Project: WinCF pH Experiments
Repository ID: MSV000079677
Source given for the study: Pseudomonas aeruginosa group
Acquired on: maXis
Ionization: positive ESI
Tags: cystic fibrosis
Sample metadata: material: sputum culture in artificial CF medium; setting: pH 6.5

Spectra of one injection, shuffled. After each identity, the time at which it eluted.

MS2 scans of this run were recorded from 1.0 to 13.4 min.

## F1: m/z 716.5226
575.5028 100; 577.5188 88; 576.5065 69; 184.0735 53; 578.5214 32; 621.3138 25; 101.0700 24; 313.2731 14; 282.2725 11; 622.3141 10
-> The ion is C39H75NO8P+. Likely class: Glycerophospholipids. (p = 0.99). Retention time: 9.85 min.
Peaks: 577.5188: C37H69O4+; 575.5028: C37H67O4+; 313.2731: C19H37O3+; 184.0735: C5H15NO4P+

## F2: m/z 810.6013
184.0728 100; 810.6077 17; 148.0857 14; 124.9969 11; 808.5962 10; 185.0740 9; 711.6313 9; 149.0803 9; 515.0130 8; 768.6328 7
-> phosphatidylcholine; PC 38:4; C46H84NO8P; [M+H]+. Retention time: 10.72 min.
Peaks: 810.6077: precursor; 184.0728: C5H15NO4P+; 149.0803: C6H13O4+

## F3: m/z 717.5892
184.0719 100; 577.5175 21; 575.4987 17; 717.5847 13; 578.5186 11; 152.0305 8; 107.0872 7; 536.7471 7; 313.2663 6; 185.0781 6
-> SM 35:1;O2, C40H81N2O6P, [M+H]+; sphingomyelin by its class-specific fragments. Retention time: 13.26 min.
Peaks: 717.5847: precursor; 184.0719: C5H15NO4P+

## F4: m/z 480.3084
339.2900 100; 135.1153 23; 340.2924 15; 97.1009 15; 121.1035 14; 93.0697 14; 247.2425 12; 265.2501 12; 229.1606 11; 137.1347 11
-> lysophosphatidylethanolamine; LPE 18:1; C23H46NO7P; [M+H]+. Retention time: 6.83 min.
Peaks: 339.2900: C21H39O3+; 247.2425: C18H31+; 97.1009: C7H13+; 93.0697: C7H9+

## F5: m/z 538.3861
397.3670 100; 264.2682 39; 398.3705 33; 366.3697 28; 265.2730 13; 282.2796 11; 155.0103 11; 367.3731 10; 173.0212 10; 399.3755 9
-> lysophosphatidylethanolamine; LPE 22:0; C27H56NO7P; [M+H]+. Retention time: 8.89 min.
Peaks: 397.3670: C25H49O3+; 282.2796: C18H36NO+; 264.2682: C18H34N+; 173.0212: C3H10O6P+; 155.0103: C3H8O5P+

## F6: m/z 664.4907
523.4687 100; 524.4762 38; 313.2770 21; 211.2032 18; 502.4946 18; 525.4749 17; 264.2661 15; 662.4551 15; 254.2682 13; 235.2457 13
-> Level 3: PE 30:0 | C35H70NO8P | [M+H]+. Retention time: 9.49 min.
Peaks: 523.4687: C33H63O4+; 502.4946: C34H64NO+; 313.2770: C22H35N+•

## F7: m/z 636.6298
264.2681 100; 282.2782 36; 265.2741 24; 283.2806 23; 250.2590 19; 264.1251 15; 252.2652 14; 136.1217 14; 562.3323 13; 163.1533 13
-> Level 3: Cer 18:1;O2/23:0 | C41H81NO3 | [M+H]+. Retention time: 11.75 min.
Peaks: 282.2782: C18H36NO+; 264.2681: C18H34N+

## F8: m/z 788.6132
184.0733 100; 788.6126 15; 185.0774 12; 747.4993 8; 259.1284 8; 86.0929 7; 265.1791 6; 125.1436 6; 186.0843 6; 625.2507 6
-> [M+H]+ of PC 36:1, C44H86NO8P (rule-based lipid annotation). Only the total of carbons and double bonds is known. Retention time: 7.91 min.
Peaks: 788.6126: precursor; 265.1791: C16H25O3+; 259.1284: C9H24O6P+; 184.0733: C5H15NO4P+

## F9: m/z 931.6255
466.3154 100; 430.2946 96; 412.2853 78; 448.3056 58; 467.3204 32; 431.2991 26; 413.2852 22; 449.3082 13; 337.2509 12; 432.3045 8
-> The ion is C52H87N2O12+. Likely class: Steroids and steroid derivatives. (p = 1.00). Retention time: 5.06 min.
Peaks: 466.3154: C26H44NO6+; 448.3056: C26H42NO5+; 430.2946: C26H40NO4+; 412.2853: C26H38NO3+; 337.2509: C24H33O+

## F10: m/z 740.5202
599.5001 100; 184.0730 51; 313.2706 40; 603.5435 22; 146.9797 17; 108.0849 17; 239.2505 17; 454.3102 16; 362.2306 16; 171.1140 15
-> The ion is C41H75NO8P+. Likely class: Glycerophospholipids. (p = 0.97). Retention time: 9.56 min.
Peaks: 599.5001: C39H67O4+; 454.3102: C25H45NO4P+; 362.2306: C21H32NO4+; 184.0730: C5H15NO4P+

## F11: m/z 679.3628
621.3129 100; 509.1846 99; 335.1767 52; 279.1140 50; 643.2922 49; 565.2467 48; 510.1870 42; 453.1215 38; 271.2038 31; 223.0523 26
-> Level 4: C37H43FN10O2 | [M+H]+. Retention time: 9.79 min.
Peaks: 621.3129: C35H38FN8O2+; 565.2467: C31H30FN8O2+; 509.1846: C27H22FN8O2+; 453.1215: C23H14FN8O2+; 335.1767: C21H23N2O2+; 279.1140: C17H15N2O2+; 223.0523: C13H6FN3+•
